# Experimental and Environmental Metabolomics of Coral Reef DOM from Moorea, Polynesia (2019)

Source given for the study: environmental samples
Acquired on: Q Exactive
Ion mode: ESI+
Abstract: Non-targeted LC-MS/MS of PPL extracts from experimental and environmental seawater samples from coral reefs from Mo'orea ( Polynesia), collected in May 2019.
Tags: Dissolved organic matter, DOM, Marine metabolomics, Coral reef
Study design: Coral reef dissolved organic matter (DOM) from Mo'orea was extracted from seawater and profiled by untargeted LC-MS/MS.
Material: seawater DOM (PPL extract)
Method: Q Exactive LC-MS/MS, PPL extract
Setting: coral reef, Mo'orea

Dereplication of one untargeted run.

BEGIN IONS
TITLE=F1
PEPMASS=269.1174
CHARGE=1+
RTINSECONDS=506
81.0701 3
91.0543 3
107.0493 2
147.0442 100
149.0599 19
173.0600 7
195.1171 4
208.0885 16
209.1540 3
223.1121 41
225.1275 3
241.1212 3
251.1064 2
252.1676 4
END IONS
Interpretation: Composition C17H17O3+; not identified further. Estimated probability 1.00.
Peak assignments: m/z 147.0442 C9H7O2+ (C8H10O lost) | m/z 149.0599 C9H9O2+ (C8H8O lost) | m/z 173.0600 C11H9O2+ (C6H8O lost) | m/z 195.1171 C15H15+ (C2H2O3 lost) | m/z 208.0885 C15H12O+• | m/z 223.1121 C16H15O+ (CH2O2 lost)

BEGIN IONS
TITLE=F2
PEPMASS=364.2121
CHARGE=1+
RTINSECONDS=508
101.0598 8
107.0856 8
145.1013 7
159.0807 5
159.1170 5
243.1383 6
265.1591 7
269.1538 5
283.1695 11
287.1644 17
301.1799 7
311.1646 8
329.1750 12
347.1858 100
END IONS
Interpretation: Likely formula C20H26O5 ([M+NH4]+, ion C20H30NO5+). Estimated probability 0.99.
Peak assignments: m/z 101.0598 C5H9O2+ | m/z 107.0856 C8H11+ | m/z 145.1013 C11H13+ | m/z 159.0807 C11H11O+ | m/z 159.1170 C12H15+ | m/z 243.1383 C16H19O2+ (C4H11NO3 lost) | m/z 265.1591 C19H21O+ (CH9NO4 lost) | m/z 269.1538 C18H21O2+ (C2H9NO3 lost) | m/z 283.1695 C19H23O2+ (CH7NO3 lost) | m/z 287.1644 C18H23O3+ (C2H7NO2 lost) | m/z 301.1799 C19H25O3+ (CH5NO2 lost) | m/z 311.1646 C20H23O3+ (2 H2O + NH3 lost) | m/z 329.1750 C20H25O4+ (H2O + NH3 lost) | m/z 347.1858 C20H27O5+ (NH3 lost)

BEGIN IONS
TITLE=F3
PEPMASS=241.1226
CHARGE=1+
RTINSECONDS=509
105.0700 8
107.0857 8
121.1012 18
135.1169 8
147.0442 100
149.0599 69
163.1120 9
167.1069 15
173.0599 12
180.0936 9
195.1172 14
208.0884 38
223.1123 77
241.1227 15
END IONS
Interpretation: Composition C16H17O2+; not identified further. Estimated probability 1.00.
Peak assignments: m/z 105.0700 C8H9+ (C8H8O2 lost) | m/z 107.0857 C8H11+ (C8H6O2 lost) | m/z 121.1012 C9H13+ (C7H4O2 lost) | m/z 147.0442 C9H7O2+ (C7H10 lost) | m/z 149.0599 C9H9O2+ (C7H8 lost) | m/z 173.0599 C11H9O2+ (C5H8 lost) | m/z 195.1172 C15H15+ (CH2O2 lost) | m/z 208.0884 C15H12O+• | m/z 223.1123 C16H15O+ (H2O lost) | m/z 241.1227 precursor

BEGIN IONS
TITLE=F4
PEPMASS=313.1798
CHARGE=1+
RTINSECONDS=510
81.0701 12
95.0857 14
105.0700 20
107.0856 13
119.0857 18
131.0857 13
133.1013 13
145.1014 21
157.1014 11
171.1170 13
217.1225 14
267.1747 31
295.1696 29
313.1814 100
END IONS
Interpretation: Composition C20H25O3+; not identified further. Estimated probability 1.00.
Peak assignments: m/z 81.0701 C6H9+ | m/z 95.0857 C7H11+ | m/z 105.0700 C8H9+ | m/z 107.0856 C8H11+ | m/z 119.0857 C9H11+ (C11H14O3 lost) | m/z 131.0857 C10H11+ (C10H14O3 lost) | m/z 133.1013 C10H13+ (C10H12O3 lost) | m/z 145.1014 C11H13+ (C9H12O3 lost) | m/z 157.1014 C12H13+ (C8H12O3 lost) | m/z 171.1170 C13H15+ (C7H10O3 lost) | m/z 217.1225 C14H17O2+ (C6H8O lost) | m/z 267.1747 C19H23O+ (CH2O2 lost) | m/z 295.1696 C20H23O2+ (H2O lost) | m/z 313.1814 precursor

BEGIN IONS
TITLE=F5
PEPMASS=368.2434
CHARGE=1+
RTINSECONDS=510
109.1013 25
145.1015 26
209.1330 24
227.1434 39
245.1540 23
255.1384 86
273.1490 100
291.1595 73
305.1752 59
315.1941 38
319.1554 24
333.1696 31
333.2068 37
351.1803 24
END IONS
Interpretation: Likely formula C20H30O5 ([M+NH4]+, ion C20H34NO5+). Estimated probability 0.92.
Peak assignments: m/z 109.1013 C8H13+ | m/z 145.1015 C11H13+ | m/z 255.1384 C17H19O2+ (C3H15NO3 lost) | m/z 273.1490 C17H21O3+ (C3H13NO2 lost) | m/z 291.1595 C17H23O4+ (C3H11NO lost) | m/z 305.1752 C18H25O4+ (C2H9NO lost) | m/z 333.2068 C20H29O4+ (H2O + NH3 lost)

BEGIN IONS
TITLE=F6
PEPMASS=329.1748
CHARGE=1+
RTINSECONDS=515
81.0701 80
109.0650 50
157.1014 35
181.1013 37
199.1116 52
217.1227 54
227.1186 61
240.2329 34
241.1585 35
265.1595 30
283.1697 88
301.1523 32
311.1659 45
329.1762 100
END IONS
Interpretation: Composition C20H25O4+; not identified further. Estimated probability 0.99.
Peak assignments: m/z 81.0701 C6H9+ | m/z 109.0650 C7H9O+ | m/z 157.1014 C12H13+ (C8H12O4 lost) | m/z 181.1013 C14H13+ (C6H12O4 lost) | m/z 199.1116 C14H15O+ (C6H10O3 lost) | m/z 217.1227 C14H17O2+ (C6H8O2 lost) | m/z 241.1585 C17H21O+ (C3H4O3 lost) | m/z 265.1595 C19H21O+ (CH2O2 + H2O lost) | m/z 283.1697 C19H23O2+ (CH2O2 lost) | m/z 329.1762 precursor

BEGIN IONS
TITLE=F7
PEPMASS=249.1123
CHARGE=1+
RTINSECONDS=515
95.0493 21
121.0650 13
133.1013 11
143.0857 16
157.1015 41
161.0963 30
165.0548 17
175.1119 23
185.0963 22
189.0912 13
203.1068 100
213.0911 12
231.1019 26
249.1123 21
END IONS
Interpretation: Composition C14H17O4+; not identified further. Estimated probability 1.00.
Peak assignments: m/z 95.0493 C6H7O+ (C8H10O3 lost) | m/z 121.0650 C8H9O+ (C6H8O3 lost) | m/z 133.1013 C10H13+ (C4H4O4 lost) | m/z 143.0857 C11H11+ (C3H6O4 lost) | m/z 157.1015 C12H13+ (C2H4O4 lost) | m/z 161.0963 C11H13O+ (C3H4O3 lost) | m/z 165.0548 C9H9O3+ (C5H8O lost) | m/z 175.1119 C12H15O+ (C2H2O3 lost) | m/z 185.0963 C13H13O+ (CH2O2 + H2O lost) | m/z 189.0912 C12H13O2+ (C2H4O2 lost) | m/z 203.1068 C13H15O2+ (CH2O2 lost) | m/z 213.0911 C14H13O2+ (2 H2O lost) | m/z 231.1019 C14H15O3+ (H2O lost) | m/z 249.1123 precursor

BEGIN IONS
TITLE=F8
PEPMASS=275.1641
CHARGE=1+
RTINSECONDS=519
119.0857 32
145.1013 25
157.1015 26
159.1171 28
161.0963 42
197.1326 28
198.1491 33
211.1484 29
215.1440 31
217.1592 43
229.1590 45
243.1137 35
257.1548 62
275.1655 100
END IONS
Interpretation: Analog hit: Damsin | C=C1C(=O)OC2C1CCC(C)C1CCC(=O)C12C | [M+H]+ | delta +26.0157 | +C2H2. So [M+H]+ of C17H22O3. Treat the relationship as a lead only.
Peak assignments: m/z 119.0857 C9H11+ (C8H12O3 lost) | m/z 145.1013 C11H13+ (C6H10O3 lost) | m/z 157.1015 C12H13+ (C5H10O3 lost) | m/z 159.1171 C12H15+ (C5H8O3 lost) | m/z 161.0963 C11H13O+ (C6H10O2 lost) | m/z 197.1326 C15H17+ (C2H6O3 lost) | m/z 211.1484 C16H19+ (CH2O2 + H2O lost) | m/z 215.1440 C15H19O+ (C2H4O2 lost) | m/z 229.1590 C16H21O+ (CH2O2 lost) | m/z 257.1548 C17H21O2+ (H2O lost) | m/z 275.1655 precursor

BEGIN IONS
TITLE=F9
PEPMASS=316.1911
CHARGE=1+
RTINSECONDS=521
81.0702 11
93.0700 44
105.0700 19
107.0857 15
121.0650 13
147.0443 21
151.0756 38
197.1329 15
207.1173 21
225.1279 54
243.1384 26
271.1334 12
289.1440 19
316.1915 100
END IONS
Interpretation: Likely formula C19H25NO3 ([M+H]+, ion C19H26NO3+). Estimated probability 0.76.
Peak assignments: m/z 81.0702 C6H9+ | m/z 93.0700 C7H9+ | m/z 105.0700 C8H9+ | m/z 107.0857 C8H11+ | m/z 121.0650 C8H9O+ (C11H17NO2 lost) | m/z 147.0443 C9H7O2+ (C10H19NO lost) | m/z 151.0756 C9H11O2+ (C10H15NO lost) | m/z 197.1329 C15H17+ (C4H9NO3 lost) | m/z 207.1173 C16H15+ (C3H11NO3 lost) | m/z 225.1279 C16H17O+ (C3H9NO2 lost) | m/z 243.1384 C16H19O2+ (C3H7NO lost) | m/z 271.1334 C17H19O3+ (C2H7N lost) | m/z 316.1915 precursor

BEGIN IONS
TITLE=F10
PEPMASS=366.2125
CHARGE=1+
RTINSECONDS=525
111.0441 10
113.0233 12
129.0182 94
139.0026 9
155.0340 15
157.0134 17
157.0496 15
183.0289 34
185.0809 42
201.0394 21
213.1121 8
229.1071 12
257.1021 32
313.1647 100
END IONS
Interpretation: Likely formula C16H28O8 ([M+NH4]+, ion C16H32NO8+). Estimated probability 0.97.
Peak assignments: m/z 111.0441 C6H7O2+ | m/z 113.0233 C5H5O3+ | m/z 129.0182 C5H5O4+ | m/z 155.0340 C7H7O4+ | m/z 157.0134 C6H5O5+ | m/z 157.0496 C7H9O4+ | m/z 183.0289 C8H7O5+ (C8H25NO3 lost) | m/z 185.0809 C9H13O4+ (C7H19NO4 lost) | m/z 201.0394 C8H9O6+ (C8H23NO2 lost) | m/z 313.1647 C16H25O6+ (2 H2O + NH3 lost)

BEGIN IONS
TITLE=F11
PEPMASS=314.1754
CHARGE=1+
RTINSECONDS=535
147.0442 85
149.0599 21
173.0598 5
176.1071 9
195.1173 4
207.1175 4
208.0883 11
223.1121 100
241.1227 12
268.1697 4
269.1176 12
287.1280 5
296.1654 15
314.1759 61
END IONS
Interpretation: Composition C19H24NO3+; not identified further. Estimated probability 0.99.
Peak assignments: m/z 147.0442 C9H7O2+ (C10H17NO lost) | m/z 149.0599 C9H9O2+ (C10H15NO lost) | m/z 173.0598 C11H9O2+ (C8H15NO lost) | m/z 176.1071 C11H14NO+ (C8H10O2 lost) | m/z 207.1175 C16H15+ (C3H9NO3 lost) | m/z 208.0883 C15H12O+• | m/z 223.1121 C16H15O+ (C3H9NO2 lost) | m/z 241.1227 C16H17O2+ (C3H7NO lost) | m/z 268.1697 C18H22NO+ (CH2O2 lost) | m/z 269.1176 C17H17O3+ (C2H7N lost) | m/z 296.1654 C19H22NO2+ (H2O lost) | m/z 314.1759 precursor

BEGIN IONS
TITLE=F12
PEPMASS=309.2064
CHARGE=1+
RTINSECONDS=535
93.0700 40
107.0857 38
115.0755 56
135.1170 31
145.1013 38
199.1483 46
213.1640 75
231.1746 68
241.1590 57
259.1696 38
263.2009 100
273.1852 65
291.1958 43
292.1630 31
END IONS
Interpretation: Composition C18H29O4+; not identified further. Estimated probability 0.96.
Peak assignments: m/z 93.0700 C7H9+ | m/z 107.0857 C8H11+ | m/z 115.0755 C6H11O2+ (C12H18O2 lost) | m/z 135.1170 C10H15+ (C8H14O4 lost) | m/z 145.1013 C11H13+ (C7H16O4 lost) | m/z 199.1483 C15H19+ (C3H10O4 lost) | m/z 213.1640 C16H21+ (C2H8O4 lost) | m/z 231.1746 C16H23O+ (C2H6O3 lost) | m/z 241.1590 C17H21O+ (CH8O3 lost) | m/z 259.1696 C17H23O2+ (CH6O2 lost) | m/z 263.2009 C17H27O2+ (CH2O2 lost) | m/z 273.1852 C18H25O2+ (2 H2O lost) | m/z 291.1958 C18H27O3+ (H2O lost)

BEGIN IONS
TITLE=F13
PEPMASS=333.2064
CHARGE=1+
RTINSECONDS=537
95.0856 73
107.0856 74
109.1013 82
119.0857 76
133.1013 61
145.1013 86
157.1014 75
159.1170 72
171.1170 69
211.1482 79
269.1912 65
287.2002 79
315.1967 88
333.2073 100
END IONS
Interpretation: Level 3: related to the [M+H-H2O]+ ion of 7-hydroxy-10-(hydroxymethyl)-4,8,11,15-tetramethylbicyclo[11.2.0]pentadeca-4,8,14-trien-6-one, CC1=CC(=O)C(O)C(C)=CC(CO)C(C)CC2C=C(C)C2CC1, with +O2 (+31.9898 Da). Ion formula C20H29O4+. The scaffold is a hypothesis.
Peak assignments: m/z 95.0856 C7H11+ | m/z 107.0856 C8H11+ | m/z 109.1013 C8H13+ | m/z 119.0857 C9H11+ | m/z 133.1013 C10H13+ | m/z 145.1013 C11H13+ (C9H16O4 lost) | m/z 157.1014 C12H13+ (C8H16O4 lost) | m/z 159.1170 C12H15+ (C8H14O4 lost) | m/z 171.1170 C13H15+ (C7H14O4 lost) | m/z 287.2002 C19H27O2+ (CH2O2 lost) | m/z 315.1967 C20H27O3+ (H2O lost) | m/z 333.2073 precursor

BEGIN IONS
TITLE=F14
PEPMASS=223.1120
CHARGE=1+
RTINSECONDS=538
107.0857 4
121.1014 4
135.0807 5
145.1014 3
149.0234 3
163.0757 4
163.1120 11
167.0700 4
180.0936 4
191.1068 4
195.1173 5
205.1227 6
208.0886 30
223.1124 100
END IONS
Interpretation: Composition C16H15O+; not identified further. Estimated probability 0.97.
Peak assignments: m/z 107.0857 C8H11+ (C8H4O lost) | m/z 135.0807 C9H11O+ (C7H4 lost) | m/z 180.0936 C14H12+• | m/z 195.1173 C15H15+ (CO lost) | m/z 208.0886 C15H12O+• | m/z 223.1124 precursor

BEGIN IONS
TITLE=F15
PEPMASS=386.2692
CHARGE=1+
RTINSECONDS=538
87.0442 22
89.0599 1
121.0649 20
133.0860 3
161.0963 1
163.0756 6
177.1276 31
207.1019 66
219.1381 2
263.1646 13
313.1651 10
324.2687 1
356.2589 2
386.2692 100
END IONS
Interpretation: Best ion formula, uncertain: C24H36NO3+. Estimated probability 0.59.
Peak assignments: m/z 87.0442 C4H7O2+ | m/z 121.0649 C8H9O+ | m/z 163.0756 C10H11O2+ | m/z 177.1276 C12H17O+ | m/z 207.1019 C12H15O3+ (C12H21N lost) | m/z 263.1646 C16H23O3+ (C8H13N lost) | m/z 386.2692 precursor

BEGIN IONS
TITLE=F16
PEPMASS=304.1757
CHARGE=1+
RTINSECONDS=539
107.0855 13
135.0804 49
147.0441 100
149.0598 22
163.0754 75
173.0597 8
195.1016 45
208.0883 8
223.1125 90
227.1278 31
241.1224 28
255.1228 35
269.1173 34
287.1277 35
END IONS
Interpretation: Likely formula C14H22O6 ([M+NH4]+, ion C14H26NO6+). Estimated probability 0.96.
Peak assignments: m/z 107.0855 C8H11+ (C6H15NO6 lost) | m/z 135.0804 C9H11O+ (C5H15NO5 lost) | m/z 147.0441 C9H7O2+ (C5H19NO4 lost) | m/z 149.0598 C9H9O2+ (C5H17NO4 lost) | m/z 163.0754 C10H11O2+ (C4H15NO4 lost) | m/z 173.0597 C11H9O2+ (C3H17NO4 lost) | m/z 195.1016 C11H15O3+ (C3H11NO3 lost) | m/z 227.1278 C12H19O4+ (C2H7NO2 lost) | m/z 255.1228 C13H19O5+ (CH7NO lost)

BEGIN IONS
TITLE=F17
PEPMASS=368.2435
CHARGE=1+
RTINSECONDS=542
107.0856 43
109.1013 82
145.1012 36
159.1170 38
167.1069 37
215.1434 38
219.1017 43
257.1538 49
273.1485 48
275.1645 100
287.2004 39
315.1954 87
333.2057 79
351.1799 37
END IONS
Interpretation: Likely formula C20H30O5 ([M+NH4]+, ion C20H34NO5+). Estimated probability 0.98.
Peak assignments: m/z 107.0856 C8H11+ | m/z 109.1013 C8H13+ | m/z 145.1012 C11H13+ | m/z 159.1170 C12H15+ | m/z 167.1069 C10H15O2+ | m/z 257.1538 C17H21O2+ (C3H13NO3 lost) | m/z 273.1485 C17H21O3+ (C3H13NO2 lost) | m/z 275.1645 C17H23O3+ (C3H11NO2 lost) | m/z 287.2004 C19H27O2+ (CH7NO3 lost) | m/z 315.1954 C20H27O3+ (2 H2O + NH3 lost) | m/z 333.2057 C20H29O4+ (H2O + NH3 lost)

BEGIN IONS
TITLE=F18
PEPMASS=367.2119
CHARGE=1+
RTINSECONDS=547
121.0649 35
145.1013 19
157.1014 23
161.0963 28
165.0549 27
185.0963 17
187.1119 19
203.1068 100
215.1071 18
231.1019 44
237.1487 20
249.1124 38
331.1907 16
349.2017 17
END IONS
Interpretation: Composition C20H31O6+; not identified further. Estimated probability 1.00.
Peak assignments: m/z 121.0649 C8H9O+ | m/z 145.1013 C11H13+ | m/z 157.1014 C12H13+ | m/z 161.0963 C11H13O+ | m/z 165.0549 C9H9O3+ | m/z 185.0963 C13H13O+ (C7H18O5 lost) | m/z 187.1119 C13H15O+ (C7H16O5 lost) | m/z 203.1068 C13H15O2+ (C7H16O4 lost) | m/z 237.1487 C14H21O3+ (C6H10O3 lost) | m/z 249.1124 C14H17O4+ (C6H14O2 lost) | m/z 331.1907 C20H27O4+ (2 H2O lost) | m/z 349.2017 C20H29O5+ (H2O lost)

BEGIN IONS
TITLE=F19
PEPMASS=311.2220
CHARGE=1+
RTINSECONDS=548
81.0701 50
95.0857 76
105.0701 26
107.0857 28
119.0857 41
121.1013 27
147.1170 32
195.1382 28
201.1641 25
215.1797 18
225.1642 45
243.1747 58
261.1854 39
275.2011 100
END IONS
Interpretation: Composition C18H31O4+; not identified further. Estimated probability 0.91.
Peak assignments: m/z 81.0701 C6H9+ | m/z 95.0857 C7H11+ | m/z 105.0701 C8H9+ | m/z 107.0857 C8H11+ | m/z 119.0857 C9H11+ (C9H20O4 lost) | m/z 121.1013 C9H13+ (C9H18O4 lost) | m/z 147.1170 C11H15+ (C7H16O4 lost) | m/z 195.1382 C12H19O2+ (C6H12O2 lost) | m/z 201.1641 C15H21+ (C3H10O4 lost) | m/z 215.1797 C16H23+ (C2H8O4 lost) | m/z 225.1642 C17H21+ (CH10O4 lost) | m/z 243.1747 C17H23O+ (CH8O3 lost) | m/z 261.1854 C17H25O2+ (CH6O2 lost) | m/z 275.2011 C18H27O2+ (2 H2O lost)

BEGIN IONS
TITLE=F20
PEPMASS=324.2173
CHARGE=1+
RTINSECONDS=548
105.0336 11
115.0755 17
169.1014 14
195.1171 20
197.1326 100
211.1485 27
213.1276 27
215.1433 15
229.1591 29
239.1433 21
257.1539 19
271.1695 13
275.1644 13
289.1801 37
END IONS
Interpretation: Composition C18H30NO4+; not identified further. Estimated probability 1.00.
Peak assignments: m/z 105.0336 C7H5O+ | m/z 115.0755 C6H11O2+ | m/z 169.1014 C13H13+ (C5H17NO4 lost) | m/z 195.1171 C15H15+ (C3H15NO4 lost) | m/z 197.1326 C15H17+ (C3H13NO4 lost) | m/z 211.1485 C16H19+ (C2H11NO4 lost) | m/z 213.1276 C15H17O+ (C3H13NO3 lost) | m/z 215.1433 C15H19O+ (C3H11NO3 lost) | m/z 229.1591 C16H21O+ (C2H9NO3 lost) | m/z 239.1433 C17H19O+ (CH11NO3 lost) | m/z 257.1539 C17H21O2+ (CH9NO2 lost) | m/z 271.1695 C18H23O2+ (2 H2O + NH3 lost) | m/z 275.1644 C17H23O3+ (CH7NO lost) | m/z 289.1801 C18H25O3+ (H2O + NH3 lost)

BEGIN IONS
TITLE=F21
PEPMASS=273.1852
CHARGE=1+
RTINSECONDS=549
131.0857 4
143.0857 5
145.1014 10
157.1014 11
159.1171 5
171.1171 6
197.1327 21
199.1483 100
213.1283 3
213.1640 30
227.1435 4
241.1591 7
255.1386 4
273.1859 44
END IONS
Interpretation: Composition C18H25O2+; not identified further. Estimated probability 0.98.
Peak assignments: m/z 143.0857 C11H11+ (C7H14O2 lost) | m/z 145.1014 C11H13+ (C7H12O2 lost) | m/z 157.1014 C12H13+ (C6H12O2 lost) | m/z 159.1171 C12H15+ (C6H10O2 lost) | m/z 171.1171 C13H15+ (C5H10O2 lost) | m/z 197.1327 C15H17+ (C3H8O2 lost) | m/z 199.1483 C15H19+ (C3H6O2 lost) | m/z 213.1640 C16H21+ (C2H4O2 lost) | m/z 227.1435 C16H19O+ (C2H6O lost) | m/z 241.1591 C17H21O+ (CH4O lost) | m/z 273.1859 precursor

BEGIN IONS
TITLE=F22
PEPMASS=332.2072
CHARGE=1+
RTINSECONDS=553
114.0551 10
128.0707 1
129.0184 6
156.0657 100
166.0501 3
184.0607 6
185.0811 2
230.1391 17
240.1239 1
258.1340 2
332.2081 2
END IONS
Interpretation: Likely formula C16H29NO6 ([M+H]+, ion C16H30NO6+). Estimated probability 0.98.
Peak assignments: m/z 114.0551 C5H8NO2+ | m/z 129.0184 C5H5O4+ | m/z 156.0657 C7H10NO3+ (C9H20O3 lost) | m/z 230.1391 C11H20NO4+ (C5H10O2 lost) | m/z 332.2081 precursor

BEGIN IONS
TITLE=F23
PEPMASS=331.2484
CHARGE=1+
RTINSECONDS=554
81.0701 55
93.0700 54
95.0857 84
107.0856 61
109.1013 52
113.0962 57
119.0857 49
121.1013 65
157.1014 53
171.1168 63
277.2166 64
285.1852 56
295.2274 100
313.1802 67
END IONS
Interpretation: Likely formula C18H34O5 ([M+H]+, ion C18H35O5+). Estimated probability 0.92.
Peak assignments: m/z 81.0701 C6H9+ | m/z 93.0700 C7H9+ | m/z 95.0857 C7H11+ | m/z 107.0856 C8H11+ | m/z 109.1013 C8H13+ | m/z 113.0962 C7H13O+ | m/z 119.0857 C9H11+ | m/z 121.1013 C9H13+ | m/z 157.1014 C12H13+ (C6H22O5 lost) | m/z 171.1168 C13H15+ (C5H20O5 lost) | m/z 277.2166 C18H29O2+ (3 H2O lost) | m/z 295.2274 C18H31O3+ (2 H2O lost)

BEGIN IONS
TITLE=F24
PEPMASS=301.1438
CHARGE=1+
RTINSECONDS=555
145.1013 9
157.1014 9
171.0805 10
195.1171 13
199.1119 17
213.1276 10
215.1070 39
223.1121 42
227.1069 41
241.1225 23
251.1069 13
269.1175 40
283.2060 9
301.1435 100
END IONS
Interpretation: Composition C18H21O4+; not identified further. Estimated probability 0.97.
Peak assignments: m/z 145.1013 C11H13+ (C7H8O4 lost) | m/z 157.1014 C12H13+ (C6H8O4 lost) | m/z 171.0805 C12H11O+ (C6H10O3 lost) | m/z 195.1171 C15H15+ (C3H6O4 lost) | m/z 199.1119 C14H15O+ (C4H6O3 lost) | m/z 213.1276 C15H17O+ (C3H4O3 lost) | m/z 215.1070 C14H15O2+ (C4H6O2 lost) | m/z 223.1121 C16H15O+ (C2H6O3 lost) | m/z 227.1069 C15H15O2+ (C3H6O2 lost) | m/z 241.1225 C16H17O2+ (C2H4O2 lost) | m/z 251.1069 C17H15O2+ (CH6O2 lost) | m/z 269.1175 C17H17O3+ (CH4O lost) | m/z 301.1435 precursor

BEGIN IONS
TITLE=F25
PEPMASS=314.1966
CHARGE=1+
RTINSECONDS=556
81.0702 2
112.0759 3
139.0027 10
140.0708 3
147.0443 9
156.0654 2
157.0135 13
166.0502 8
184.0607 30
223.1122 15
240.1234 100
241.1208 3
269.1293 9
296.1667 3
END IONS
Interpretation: Composition C16H28NO5+; not identified further. Estimated probability 0.96.
Peak assignments: m/z 147.0443 C9H7O2+ (C7H21NO3 lost) | m/z 157.0135 C6H5O5+ (C10H23N lost) | m/z 166.0502 C8H8NO3+ (C8H20O2 lost) | m/z 184.0607 C8H10NO4+ (C8H18O lost) | m/z 240.1234 C12H18NO4+ (C4H10O lost)

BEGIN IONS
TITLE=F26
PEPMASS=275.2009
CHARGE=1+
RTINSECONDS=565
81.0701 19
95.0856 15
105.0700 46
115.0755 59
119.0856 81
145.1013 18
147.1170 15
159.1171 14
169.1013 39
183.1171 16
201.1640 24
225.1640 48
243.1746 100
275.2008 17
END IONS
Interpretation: Composition C18H27O2+; not identified further. Estimated probability 1.00.
Peak assignments: m/z 81.0701 C6H9+ (C12H18O2 lost) | m/z 95.0856 C7H11+ (C11H16O2 lost) | m/z 105.0700 C8H9+ (C10H18O2 lost) | m/z 115.0755 C6H11O2+ (C12H16 lost) | m/z 119.0856 C9H11+ (C9H16O2 lost) | m/z 145.1013 C11H13+ (C7H14O2 lost) | m/z 147.1170 C11H15+ (C7H12O2 lost) | m/z 159.1171 C12H15+ (C6H12O2 lost) | m/z 201.1640 C15H21+ (C3H6O2 lost) | m/z 225.1640 C17H21+ (CH6O2 lost) | m/z 243.1746 C17H23O+ (CH4O lost) | m/z 275.2008 precursor

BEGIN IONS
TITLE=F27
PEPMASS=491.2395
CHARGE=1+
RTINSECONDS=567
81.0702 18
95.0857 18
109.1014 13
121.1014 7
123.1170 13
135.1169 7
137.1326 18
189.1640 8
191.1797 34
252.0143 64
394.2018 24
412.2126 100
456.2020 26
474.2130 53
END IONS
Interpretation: Likely formula C25H31NO8 ([M+NH4]+, ion C25H35N2O8+). Estimated probability 0.96.
Peak assignments: m/z 81.0702 C6H9+ | m/z 95.0857 C7H11+ | m/z 109.1014 C8H13+ | m/z 121.1014 C9H13+ | m/z 123.1170 C9H15+ | m/z 135.1169 C10H15+ | m/z 137.1326 C10H17+ | m/z 189.1640 C14H21+ | m/z 191.1797 C14H23+ | m/z 252.0143 C10H6NO7+ | m/z 394.2018 C24H28NO4+ (CH7NO4 lost) | m/z 412.2126 C24H30NO5+ (CH5NO3 lost) | m/z 456.2020 C25H30NO7+ (H2O + NH3 lost) | m/z 474.2130 C25H32NO8+ (NH3 lost)

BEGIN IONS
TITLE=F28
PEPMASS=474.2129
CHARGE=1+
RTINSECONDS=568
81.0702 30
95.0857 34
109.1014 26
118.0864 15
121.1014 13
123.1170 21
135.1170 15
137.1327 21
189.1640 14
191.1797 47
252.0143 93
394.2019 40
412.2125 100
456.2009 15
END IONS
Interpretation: Composition C25H32NO8+; not identified further. Estimated probability 1.00. May be an in-source fragment of F27.
Peak assignments: m/z 81.0702 C6H9+ | m/z 95.0857 C7H11+ | m/z 109.1014 C8H13+ | m/z 118.0864 C5H12NO2+ | m/z 121.1014 C9H13+ | m/z 123.1170 C9H15+ | m/z 135.1170 C10H15+ | m/z 137.1327 C10H17+ | m/z 189.1640 C14H21+ | m/z 191.1797 C14H23+ | m/z 252.0143 C10H6NO7+ | m/z 394.2019 C24H28NO4+ (CH4O4 lost) | m/z 412.2125 C24H30NO5+ (CH2O3 lost) | m/z 456.2009 C25H30NO7+ (H2O lost)

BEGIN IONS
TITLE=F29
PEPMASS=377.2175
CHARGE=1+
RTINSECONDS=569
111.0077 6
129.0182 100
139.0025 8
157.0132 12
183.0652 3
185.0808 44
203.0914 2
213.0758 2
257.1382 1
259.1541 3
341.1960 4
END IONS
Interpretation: Likely formula C18H32O8 ([M+H]+, ion C18H33O8+). Likely class: Carboxylic acids and derivatives. Estimated probability 1.00.
Peak assignments: m/z 111.0077 C5H3O3+ | m/z 129.0182 C5H5O4+ | m/z 157.0132 C6H5O5+ | m/z 185.0808 C9H13O4+ (C9H20O4 lost)

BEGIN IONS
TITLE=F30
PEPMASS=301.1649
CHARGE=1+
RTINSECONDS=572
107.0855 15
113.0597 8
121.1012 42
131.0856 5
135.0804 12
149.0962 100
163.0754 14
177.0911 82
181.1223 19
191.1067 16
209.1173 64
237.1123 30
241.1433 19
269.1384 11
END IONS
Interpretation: Likely formula C15H24O6 ([M+H]+, ion C15H25O6+). Estimated probability 0.97.
Peak assignments: m/z 107.0855 C8H11+ (C7H14O6 lost) | m/z 113.0597 C6H9O2+ (C9H16O4 lost) | m/z 121.1012 C9H13+ (C6H12O6 lost) | m/z 131.0856 C10H11+ (C5H14O6 lost) | m/z 135.0804 C9H11O+ (C6H14O5 lost) | m/z 149.0962 C10H13O+ (C5H12O5 lost) | m/z 163.0754 C10H11O2+ (C5H14O4 lost) | m/z 181.1223 C11H17O2+ (C4H8O4 lost) | m/z 191.1067 C12H15O2+ (C3H10O4 lost) | m/z 209.1173 C12H17O3+ (C3H8O3 lost) | m/z 237.1123 C13H17O4+ (C2H8O2 lost) | m/z 241.1433 C13H21O4+ (C2H4O2 lost) | m/z 269.1384 C14H21O5+ (CH4O lost)

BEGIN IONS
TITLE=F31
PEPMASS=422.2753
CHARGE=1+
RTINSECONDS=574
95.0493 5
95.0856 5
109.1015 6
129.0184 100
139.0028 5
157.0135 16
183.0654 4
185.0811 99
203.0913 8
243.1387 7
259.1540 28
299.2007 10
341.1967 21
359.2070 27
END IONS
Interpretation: Likely formula C20H36O8 ([M+NH4]+, ion C20H40NO8+). Estimated probability 0.97.
Peak assignments: m/z 95.0493 C6H7O+ | m/z 95.0856 C7H11+ | m/z 109.1015 C8H13+ | m/z 129.0184 C5H5O4+ | m/z 157.0135 C6H5O5+ | m/z 183.0654 C9H11O4+ | m/z 185.0811 C9H13O4+ | m/z 203.0913 C9H15O5+ | m/z 259.1540 C13H23O5+ (C7H17NO3 lost) | m/z 341.1967 C18H29O6+ (C2H11NO2 lost) | m/z 359.2070 C18H31O7+ (C2H9NO lost)

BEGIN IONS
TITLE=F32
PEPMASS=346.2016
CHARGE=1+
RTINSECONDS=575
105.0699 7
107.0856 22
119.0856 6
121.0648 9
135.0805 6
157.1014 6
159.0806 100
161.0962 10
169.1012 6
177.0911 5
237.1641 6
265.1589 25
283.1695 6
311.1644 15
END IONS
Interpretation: Likely formula C20H24O4 ([M+NH4]+, ion C20H28NO4+). Estimated probability 0.99.
Peak assignments: m/z 105.0699 C8H9+ | m/z 107.0856 C8H11+ | m/z 119.0856 C9H11+ | m/z 121.0648 C8H9O+ | m/z 135.0805 C9H11O+ | m/z 157.1014 C12H13+ (C8H15NO4 lost) | m/z 159.0806 C11H11O+ (C9H17NO3 lost) | m/z 161.0962 C11H13O+ (C9H15NO3 lost) | m/z 169.1012 C13H13+ (C7H15NO4 lost) | m/z 177.0911 C11H13O2+ (C9H15NO2 lost) | m/z 237.1641 C18H21+ (C2H7NO4 lost) | m/z 265.1589 C19H21O+ (CH7NO3 lost) | m/z 283.1695 C19H23O2+ (CH5NO2 lost) | m/z 311.1644 C20H23O3+ (H2O + NH3 lost)

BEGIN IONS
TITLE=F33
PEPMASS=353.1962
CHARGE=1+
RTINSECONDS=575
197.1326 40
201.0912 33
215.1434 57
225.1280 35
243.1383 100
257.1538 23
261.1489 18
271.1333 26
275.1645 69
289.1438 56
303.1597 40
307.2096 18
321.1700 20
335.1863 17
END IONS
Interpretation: Composition C19H29O6+; not identified further. Estimated probability 1.00.
Peak assignments: m/z 215.1434 C15H19O+ (C4H10O5 lost) | m/z 225.1280 C16H17O+ (C3H12O5 lost) | m/z 243.1383 C16H19O2+ (C3H10O4 lost) | m/z 257.1538 C17H21O2+ (C2H8O4 lost) | m/z 261.1489 C16H21O3+ (C3H8O3 lost) | m/z 271.1333 C17H19O3+ (C2H10O3 lost) | m/z 275.1645 C17H23O3+ (C2H6O3 lost) | m/z 289.1438 C17H21O4+ (C2H8O2 lost) | m/z 303.1597 C18H23O4+ (CH6O2 lost) | m/z 321.1700 C18H25O5+ (CH4O lost) | m/z 335.1863 C19H27O5+ (H2O lost)
